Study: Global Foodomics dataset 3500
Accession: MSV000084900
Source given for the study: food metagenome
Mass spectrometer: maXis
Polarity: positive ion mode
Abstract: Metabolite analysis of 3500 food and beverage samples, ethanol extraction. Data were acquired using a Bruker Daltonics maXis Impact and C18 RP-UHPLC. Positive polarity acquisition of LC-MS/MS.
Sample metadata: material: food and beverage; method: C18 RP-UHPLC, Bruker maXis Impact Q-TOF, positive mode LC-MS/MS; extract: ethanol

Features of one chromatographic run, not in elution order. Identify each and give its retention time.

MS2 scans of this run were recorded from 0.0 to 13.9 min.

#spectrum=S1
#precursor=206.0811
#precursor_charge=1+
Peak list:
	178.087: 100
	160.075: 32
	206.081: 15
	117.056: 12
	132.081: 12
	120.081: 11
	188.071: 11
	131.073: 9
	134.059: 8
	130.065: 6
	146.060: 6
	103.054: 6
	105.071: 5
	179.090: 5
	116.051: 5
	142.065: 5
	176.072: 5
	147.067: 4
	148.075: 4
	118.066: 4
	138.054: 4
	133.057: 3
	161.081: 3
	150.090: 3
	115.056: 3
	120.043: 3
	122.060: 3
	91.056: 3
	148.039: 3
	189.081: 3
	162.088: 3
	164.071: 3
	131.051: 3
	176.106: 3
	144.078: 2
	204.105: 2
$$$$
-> C11H12NO3+; most likely C11H11NO3 as [M+H]+. No structure assigned. (p = 0.94). Elutes at 1.4 min.
Peak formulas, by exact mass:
  m/z 206.081 C11H12NO3+ precursor
  m/z 188.071 C11H10NO2+
  m/z 178.087 C10H12NO2+
  m/z 160.075 C10H10NO+
  m/z 146.060 C9H8NO+
  m/z 142.065 C10H8N+
  m/z 132.081 C9H10N+
  m/z 130.065 C9H8N+
  m/z 120.081 C8H10N+
  m/z 103.054 C8H7+

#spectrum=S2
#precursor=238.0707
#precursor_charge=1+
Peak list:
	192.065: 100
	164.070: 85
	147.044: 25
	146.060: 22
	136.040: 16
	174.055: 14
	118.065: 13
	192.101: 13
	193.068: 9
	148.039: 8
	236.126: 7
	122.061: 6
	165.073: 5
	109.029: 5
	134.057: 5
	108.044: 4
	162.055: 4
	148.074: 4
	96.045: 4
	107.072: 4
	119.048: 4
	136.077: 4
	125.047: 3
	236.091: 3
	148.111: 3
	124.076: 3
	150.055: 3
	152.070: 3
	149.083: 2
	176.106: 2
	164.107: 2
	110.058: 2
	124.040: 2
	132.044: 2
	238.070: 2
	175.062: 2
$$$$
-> C11H12NO5+; most likely C11H11NO5 as [M+H]+. No structure assigned. (p = 0.94). Elutes at 0.7 min.
Peak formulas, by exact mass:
  m/z 238.070 C11H12NO5+ precursor
  m/z 192.065 C10H10NO3+
  m/z 174.055 C10H8NO2+
  m/z 164.070 C9H10NO2+
  m/z 162.055 C9H8NO2+
  m/z 148.039 C8H6NO2+
  m/z 147.044 C9H7O2+
  m/z 146.060 C9H8NO+
  m/z 136.040 C7H6NO2+
  m/z 122.061 C7H8NO+
  m/z 118.065 C8H8N+
  m/z 109.029 C6H5O2+
  m/z 108.044 C6H6NO+

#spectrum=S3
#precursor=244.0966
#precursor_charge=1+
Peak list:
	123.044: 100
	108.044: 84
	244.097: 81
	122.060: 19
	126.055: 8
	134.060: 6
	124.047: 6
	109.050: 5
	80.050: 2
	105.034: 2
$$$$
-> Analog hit: Equol | Oc1ccc(C2COc3cc(O)ccc3C2)cc1 | [M+H]+ | delta +0.9952 | +N -CH. So [M+H]+ of C14H13NO3. Treat the relationship as a lead only. Elutes at 0.7 min.
Peak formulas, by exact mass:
  m/z 244.097 C14H14NO3+ precursor
  m/z 134.060 C8H8NO+
  m/z 123.044 C7H7O2+
  m/z 122.060 C7H8NO+
  m/z 108.044 C6H6NO+
  m/z 80.050 C5H6N+

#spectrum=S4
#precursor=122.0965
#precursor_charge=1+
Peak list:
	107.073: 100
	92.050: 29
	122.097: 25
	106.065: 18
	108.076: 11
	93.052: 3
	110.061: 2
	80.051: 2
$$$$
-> C8H12N+; most likely C8H11N as [M+H]+. No structure assigned. (p = 0.95). Elutes at 0.3 min.
Peak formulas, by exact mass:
  m/z 122.097 C8H12N+ precursor
  m/z 107.073 C7H9N+•
  m/z 106.065 C7H8N+
  m/z 92.050 C6H6N+

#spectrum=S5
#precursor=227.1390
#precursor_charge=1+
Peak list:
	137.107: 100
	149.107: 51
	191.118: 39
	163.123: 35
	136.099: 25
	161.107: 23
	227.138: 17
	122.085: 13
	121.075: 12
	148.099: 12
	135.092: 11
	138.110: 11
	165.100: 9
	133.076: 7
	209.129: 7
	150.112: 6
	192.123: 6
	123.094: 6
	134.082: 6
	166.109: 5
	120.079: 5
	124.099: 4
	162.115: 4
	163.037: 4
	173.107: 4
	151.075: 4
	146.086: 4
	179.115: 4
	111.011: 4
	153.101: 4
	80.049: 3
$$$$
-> C11H19N2O3+; most likely C11H18N2O3 as [M+H]+. No structure assigned. (p = 1.00). Elutes at 1.8 min.
Peak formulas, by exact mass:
  m/z 227.138 C11H19N2O3+ precursor
  m/z 209.129 C11H17N2O2+
  m/z 191.118 C11H15N2O+
  m/z 163.123 C10H15N2+
  m/z 161.107 C10H13N2+
  m/z 149.107 C9H13N2+
  m/z 148.099 C9H12N2+•
  m/z 137.107 C8H13N2+
  m/z 136.099 C8H12N2+•
  m/z 135.092 C8H11N2+
  m/z 134.082 C5H12NO3+
  m/z 133.076 C8H9N2+
  m/z 122.085 C7H10N2+•
  m/z 121.075 C7H9N2+

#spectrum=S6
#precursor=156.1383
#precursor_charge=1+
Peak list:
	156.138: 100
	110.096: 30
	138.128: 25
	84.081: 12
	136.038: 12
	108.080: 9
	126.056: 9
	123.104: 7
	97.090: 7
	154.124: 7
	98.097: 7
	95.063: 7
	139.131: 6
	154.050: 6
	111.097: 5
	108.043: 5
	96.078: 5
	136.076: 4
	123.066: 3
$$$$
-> Composition C9H18NO+; not identified further. (p = 0.97). Elutes at 0.4 min.
Peak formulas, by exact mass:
  m/z 156.138 C9H18NO+ precursor
  m/z 138.128 C9H16N+
  m/z 110.096 C7H12N+
  m/z 108.080 C7H10N+
  m/z 98.097 C6H12N+
  m/z 84.081 C5H10N+
Possible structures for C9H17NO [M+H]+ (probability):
  2,3,4,6,7,8,9,9a-octahydro-1H-quinolizin-1-ol, OC1CCCN2CCCCC12 16%
  tashiromine, OCC1CCCN2CCCC12 9%
  quinolizidine N-oxide, [O-][N+]12CCCCC1CCCC2 9%
  none of these 66%

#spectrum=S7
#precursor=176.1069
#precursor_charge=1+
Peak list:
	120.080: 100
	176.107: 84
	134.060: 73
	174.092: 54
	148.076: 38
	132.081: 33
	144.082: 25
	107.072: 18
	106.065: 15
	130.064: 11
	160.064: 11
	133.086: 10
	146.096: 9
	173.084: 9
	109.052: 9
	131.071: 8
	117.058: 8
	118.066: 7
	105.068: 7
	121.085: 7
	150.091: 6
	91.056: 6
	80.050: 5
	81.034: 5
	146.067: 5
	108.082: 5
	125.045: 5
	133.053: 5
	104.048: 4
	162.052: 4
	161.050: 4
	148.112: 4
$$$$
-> C11H14NO+; most likely C11H13NO as [M+H]+. No structure assigned. (p = 0.91). Elutes at 0.7 min.
Peak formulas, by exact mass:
  m/z 176.107 C11H14NO+ precursor
  m/z 150.091 C9H12NO+
  m/z 148.076 C9H10NO+
  m/z 146.096 C10H12N+
  m/z 144.082 C10H10N+
  m/z 134.060 C8H8NO+
  m/z 132.081 C9H10N+
  m/z 130.064 C9H8N+
  m/z 120.080 C8H10N+
  m/z 118.066 C8H8N+
  m/z 106.065 C7H8N+
  m/z 81.034 C5H5O+
  m/z 80.050 C5H6N+

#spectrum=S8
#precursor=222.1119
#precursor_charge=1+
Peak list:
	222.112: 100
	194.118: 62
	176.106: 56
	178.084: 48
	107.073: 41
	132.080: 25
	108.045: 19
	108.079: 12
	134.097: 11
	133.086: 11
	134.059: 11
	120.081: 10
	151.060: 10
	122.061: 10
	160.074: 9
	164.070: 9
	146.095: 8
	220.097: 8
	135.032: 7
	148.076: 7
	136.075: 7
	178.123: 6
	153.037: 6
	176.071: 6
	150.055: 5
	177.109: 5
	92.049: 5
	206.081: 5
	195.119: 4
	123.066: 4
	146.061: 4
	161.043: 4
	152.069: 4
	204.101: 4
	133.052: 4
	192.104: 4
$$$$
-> C12H16NO3+; most likely C12H15NO3 as [M+H]+. No structure assigned. (p = 0.98). Elutes at 0.4 min.
Peak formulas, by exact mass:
  m/z 222.112 C12H16NO3+ precursor
  m/z 206.081 C11H12NO3+
  m/z 194.118 C11H16NO2+
  m/z 178.123 C11H16NO+
  m/z 176.071 C10H10NO2+
  m/z 164.070 C9H10NO2+
  m/z 150.055 C8H8NO2+
  m/z 148.076 C9H10NO+
  m/z 146.061 C9H8NO+
  m/z 136.075 C8H10NO+
  m/z 135.032 C7H5NO2+•
  m/z 134.097 C9H12N+
  m/z 132.080 C9H10N+
  m/z 120.081 C8H10N+
  m/z 108.045 C6H6NO+
  m/z 107.073 C7H9N+•
  m/z 92.049 C6H6N+

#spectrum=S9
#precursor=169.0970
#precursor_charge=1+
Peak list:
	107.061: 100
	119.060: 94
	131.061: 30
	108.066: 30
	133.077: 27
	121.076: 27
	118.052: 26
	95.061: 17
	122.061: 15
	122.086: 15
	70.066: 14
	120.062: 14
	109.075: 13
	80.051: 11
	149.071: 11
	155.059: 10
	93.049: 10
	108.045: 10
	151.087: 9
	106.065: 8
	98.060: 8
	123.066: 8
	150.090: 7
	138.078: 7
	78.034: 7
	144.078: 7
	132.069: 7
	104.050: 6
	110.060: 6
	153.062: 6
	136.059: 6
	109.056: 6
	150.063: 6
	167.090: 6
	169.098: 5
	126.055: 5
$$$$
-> C8H13N2O2+; most likely C8H12N2O2 as [M+H]+. No structure assigned. (p = 0.97). Elutes at 0.5 min.
Peak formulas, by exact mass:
  m/z 169.098 C8H13N2O2+ precursor
  m/z 151.087 C8H11N2O+
  m/z 133.077 C8H9N2+
  m/z 126.055 C6H8NO2+
  m/z 122.061 C7H8NO+
  m/z 121.076 C7H9N2+
  m/z 119.060 C7H7N2+
  m/z 118.052 C7H6N2+•
  m/z 110.060 C6H8NO+
  m/z 109.075 C6H9N2+
  m/z 108.045 C6H6NO+
  m/z 107.061 C6H7N2+
  m/z 106.065 C7H8N+
  m/z 104.050 C7H6N+
  m/z 98.060 C5H8NO+
  m/z 78.034 C5H4N+
Possible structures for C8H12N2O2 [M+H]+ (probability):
  2-[3-(2-hydroxyethyl)pyrazin-2-yl]ethanol, OCCc1nccnc1CCO 32%
  none of these 68%

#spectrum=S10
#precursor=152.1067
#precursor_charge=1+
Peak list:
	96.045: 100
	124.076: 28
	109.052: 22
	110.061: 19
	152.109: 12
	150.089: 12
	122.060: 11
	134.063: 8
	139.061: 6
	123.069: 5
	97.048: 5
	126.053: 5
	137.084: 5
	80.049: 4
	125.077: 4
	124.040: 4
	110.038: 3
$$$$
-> Composition C9H14NO+; not identified further. (p = 1.00). Elutes at 0.6 min.
Peak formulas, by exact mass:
  m/z 124.076 C7H10NO+
  m/z 122.060 C7H8NO+
  m/z 109.052 C6H7NO+•
  m/z 96.045 C5H6NO+
Possible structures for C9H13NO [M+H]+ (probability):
  N-butyl-1-(furan-2-yl)methanimine, CCCCN=Cc1ccco1 9%
  1-(furan-2-yl)-N-isobutylmethanimine, CC(C)CN=Cc1ccco1 3%
  none of these 88%

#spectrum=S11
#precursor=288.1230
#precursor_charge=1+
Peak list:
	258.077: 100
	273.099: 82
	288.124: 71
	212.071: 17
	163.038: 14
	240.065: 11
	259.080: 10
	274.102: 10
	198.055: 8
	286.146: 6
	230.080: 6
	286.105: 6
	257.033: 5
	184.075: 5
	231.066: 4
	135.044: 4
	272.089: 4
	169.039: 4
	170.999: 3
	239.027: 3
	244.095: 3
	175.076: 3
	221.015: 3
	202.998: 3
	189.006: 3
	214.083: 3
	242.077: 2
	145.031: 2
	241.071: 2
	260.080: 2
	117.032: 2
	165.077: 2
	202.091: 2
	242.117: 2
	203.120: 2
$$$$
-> C16H18NO4+; most likely C16H17NO4 as [M+H]+. No structure assigned. (p = 0.93). Elutes at 1.6 min.
Peak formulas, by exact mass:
  m/z 288.124 C16H18NO4+ precursor
  m/z 273.099 C15H15NO4+•
  m/z 258.077 C14H12NO4+
  m/z 240.065 C14H10NO3+
  m/z 231.066 C13H11O4+
  m/z 230.080 C13H12NO3+
  m/z 212.071 C13H10NO2+
  m/z 198.055 C12H8NO2+
  m/z 184.075 C12H10NO+
  m/z 135.044 C8H7O2+
Possible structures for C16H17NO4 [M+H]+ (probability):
  1,2,7,8-tetramethoxy-9H-carbazole, COc1ccc2c([nH]c3c(OC)c(OC)ccc32)c1OC 9%
  1,5,6,7-tetramethoxy-9H-carbazole, COc1cc2[nH]c3c(OC)cccc3c2c(OC)c1OC 7%
  1,2,3,4-tetramethoxy-9H-carbazole, COc1c(OC)c(OC)c2c([nH]c3ccccc32)c1OC 7%
  1,2,3,8-tetramethoxy-9H-carbazole, COc1cc2c([nH]c3c(OC)cccc32)c(OC)c1OC 5%
  1,2,4,8-tetramethoxy-9H-carbazole, COc1cc(OC)c2c([nH]c3c(OC)cccc32)c1OC 5%
  none of these 67%

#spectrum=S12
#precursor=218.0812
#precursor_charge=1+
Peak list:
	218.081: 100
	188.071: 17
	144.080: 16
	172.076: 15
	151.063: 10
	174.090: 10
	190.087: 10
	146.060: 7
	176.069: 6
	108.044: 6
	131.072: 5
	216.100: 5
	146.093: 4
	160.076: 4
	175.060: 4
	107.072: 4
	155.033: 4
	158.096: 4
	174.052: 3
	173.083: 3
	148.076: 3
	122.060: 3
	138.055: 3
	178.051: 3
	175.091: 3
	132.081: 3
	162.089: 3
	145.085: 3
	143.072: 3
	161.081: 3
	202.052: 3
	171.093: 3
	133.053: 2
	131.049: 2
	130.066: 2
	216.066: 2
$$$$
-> C12H12NO3+; most likely C12H11NO3 as [M+H]+. No structure assigned. (p = 0.81). Elutes at 0.6 min.
Peak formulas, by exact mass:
  m/z 218.081 C12H12NO3+ precursor
  m/z 190.087 C11H12NO2+
  m/z 188.071 C11H10NO2+
  m/z 173.083 C11H11NO+•
  m/z 172.076 C11H10NO+
  m/z 160.076 C10H10NO+
  m/z 151.063 C8H9NO2+•
  m/z 148.076 C9H10NO+
  m/z 146.060 C9H8NO+
  m/z 144.080 C10H10N+
  m/z 138.055 C7H8NO2+
  m/z 133.053 C8H7NO+•
  m/z 132.081 C9H10N+
  m/z 131.072 C9H9N+•
  m/z 131.049 C9H7O+
  m/z 122.060 C7H8NO+
  m/z 108.044 C6H6NO+
  m/z 107.072 C7H9N+•

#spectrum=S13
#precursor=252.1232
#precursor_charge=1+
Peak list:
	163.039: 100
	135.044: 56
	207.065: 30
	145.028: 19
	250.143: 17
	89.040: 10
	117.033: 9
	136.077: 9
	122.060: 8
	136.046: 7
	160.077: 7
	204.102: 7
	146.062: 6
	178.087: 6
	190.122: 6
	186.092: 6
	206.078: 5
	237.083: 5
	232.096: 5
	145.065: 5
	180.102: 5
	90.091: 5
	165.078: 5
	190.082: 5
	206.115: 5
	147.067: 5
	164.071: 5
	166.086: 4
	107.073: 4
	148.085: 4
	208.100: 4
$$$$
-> Composition C13H18NO4+; not identified further. Class: Cinnamic acids and derivatives. (p = 1.00). Elutes at 1.1 min.
Peak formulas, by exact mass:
  m/z 207.065 C11H11O4+
  m/z 204.102 C12H14NO2+
  m/z 190.122 C12H16NO+
  m/z 186.092 C12H12NO+
  m/z 180.102 C10H14NO2+
  m/z 178.087 C10H12NO2+
  m/z 166.086 C9H12NO2+
  m/z 164.071 C9H10NO2+
  m/z 163.039 C9H7O3+
  m/z 145.065 C10H9O+
  m/z 135.044 C8H7O2+
  m/z 122.060 C7H8NO+
  m/z 117.033 C8H5O+
  m/z 90.091 C4H12NO+

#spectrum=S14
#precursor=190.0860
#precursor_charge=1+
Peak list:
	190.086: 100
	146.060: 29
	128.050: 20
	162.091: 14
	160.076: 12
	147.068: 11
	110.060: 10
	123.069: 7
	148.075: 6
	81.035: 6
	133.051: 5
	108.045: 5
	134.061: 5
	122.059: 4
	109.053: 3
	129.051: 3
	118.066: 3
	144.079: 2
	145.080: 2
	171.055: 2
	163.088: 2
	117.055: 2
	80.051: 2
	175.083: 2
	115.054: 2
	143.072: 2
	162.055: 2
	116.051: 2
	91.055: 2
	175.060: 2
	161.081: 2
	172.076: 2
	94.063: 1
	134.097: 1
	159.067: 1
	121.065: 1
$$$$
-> Composition C11H12NO2+; not identified further. (p = 0.94). Elutes at 0.9 min.
Peak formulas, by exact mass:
  m/z 190.086 C11H12NO2+ precursor
  m/z 172.076 C11H10NO+
  m/z 162.091 C10H12NO+
  m/z 162.055 C9H8NO2+
  m/z 160.076 C10H10NO+
  m/z 148.075 C9H10NO+
  m/z 147.068 C9H9NO+•
  m/z 146.060 C9H8NO+
  m/z 134.097 C9H12N+
  m/z 128.050 C9H6N+
  m/z 122.059 C7H8NO+
  m/z 121.065 C8H9O+
  m/z 118.066 C8H8N+
  m/z 115.054 C9H7+
  m/z 110.060 C6H8NO+
  m/z 109.053 C6H7NO+•
  m/z 108.045 C6H6NO+
  m/z 91.055 C7H7+

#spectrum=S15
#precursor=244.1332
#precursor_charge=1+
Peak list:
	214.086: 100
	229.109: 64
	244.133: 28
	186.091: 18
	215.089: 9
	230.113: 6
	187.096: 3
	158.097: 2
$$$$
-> Composition C15H18NO2+; not identified further. (p = 1.00). Elutes at 1.6 min.
Peak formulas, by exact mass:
  m/z 244.133 C15H18NO2+ precursor
  m/z 229.109 C14H15NO2+•
  m/z 214.086 C13H12NO2+
  m/z 186.091 C12H12NO+

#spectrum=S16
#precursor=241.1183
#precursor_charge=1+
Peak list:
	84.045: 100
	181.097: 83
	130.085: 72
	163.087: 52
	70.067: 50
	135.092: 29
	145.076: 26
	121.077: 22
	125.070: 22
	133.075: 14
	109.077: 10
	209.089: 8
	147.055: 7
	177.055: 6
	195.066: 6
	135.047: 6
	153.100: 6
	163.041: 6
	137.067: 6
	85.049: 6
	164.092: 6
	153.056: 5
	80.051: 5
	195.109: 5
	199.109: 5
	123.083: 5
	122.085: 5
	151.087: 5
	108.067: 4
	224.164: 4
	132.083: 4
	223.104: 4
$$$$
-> C11H17N2O4+; most likely C11H16N2O4 as [M+H]+. No structure assigned. (p = 0.97). Elutes at 1.5 min.
Peak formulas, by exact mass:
  m/z 199.109 C9H15N2O3+
  m/z 181.097 C9H13N2O2+
  m/z 177.055 C10H9O3+
  m/z 163.087 C9H11N2O+
  m/z 151.087 C8H11N2O+
  m/z 147.055 C8H7N2O+
  m/z 145.076 C9H9N2+
  m/z 135.092 C8H11N2+
  m/z 133.075 C8H9N2+
  m/z 130.085 C6H12NO2+
  m/z 125.070 C6H9N2O+
  m/z 84.045 C4H6NO+

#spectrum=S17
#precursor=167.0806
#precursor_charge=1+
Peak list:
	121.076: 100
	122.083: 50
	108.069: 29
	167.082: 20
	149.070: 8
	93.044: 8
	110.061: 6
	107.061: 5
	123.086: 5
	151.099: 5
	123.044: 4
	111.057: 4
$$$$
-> C8H11N2O2+; most likely C8H10N2O2 as [M+H]+. No structure assigned. (p = 0.98). Elutes at 1.5 min.
Peak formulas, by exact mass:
  m/z 167.082 C8H11N2O2+ precursor
  m/z 149.070 C8H9N2O+
  m/z 123.044 C7H7O2+
  m/z 122.083 C7H10N2+•
  m/z 121.076 C7H9N2+
  m/z 108.069 C6H8N2+•
  m/z 107.061 C6H7N2+

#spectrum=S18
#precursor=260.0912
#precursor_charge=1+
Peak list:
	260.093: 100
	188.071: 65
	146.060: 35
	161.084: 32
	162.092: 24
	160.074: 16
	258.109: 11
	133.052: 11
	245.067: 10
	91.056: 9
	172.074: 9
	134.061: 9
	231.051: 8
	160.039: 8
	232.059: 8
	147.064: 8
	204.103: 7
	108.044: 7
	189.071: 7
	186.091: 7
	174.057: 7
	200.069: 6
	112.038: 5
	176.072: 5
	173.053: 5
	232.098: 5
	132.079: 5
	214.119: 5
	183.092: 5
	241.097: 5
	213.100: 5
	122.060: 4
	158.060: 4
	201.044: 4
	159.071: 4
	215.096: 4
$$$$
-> C14H14NO4+; most likely C14H13NO4 as [M+H]+. No structure assigned. (p = 0.91). Elutes at 1.1 min.
Peak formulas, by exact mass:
  m/z 260.093 C14H14NO4+ precursor
  m/z 245.067 C13H11NO4+•
  m/z 188.071 C11H10NO2+
  m/z 186.091 C12H12NO+
  m/z 162.092 C10H12NO+
  m/z 161.084 C10H11NO+•
  m/z 160.039 C9H6NO2+
  m/z 158.060 C10H8NO+
  m/z 146.060 C9H8NO+
  m/z 133.052 C8H7NO+•
  m/z 122.060 C7H8NO+
  m/z 108.044 C6H6NO+
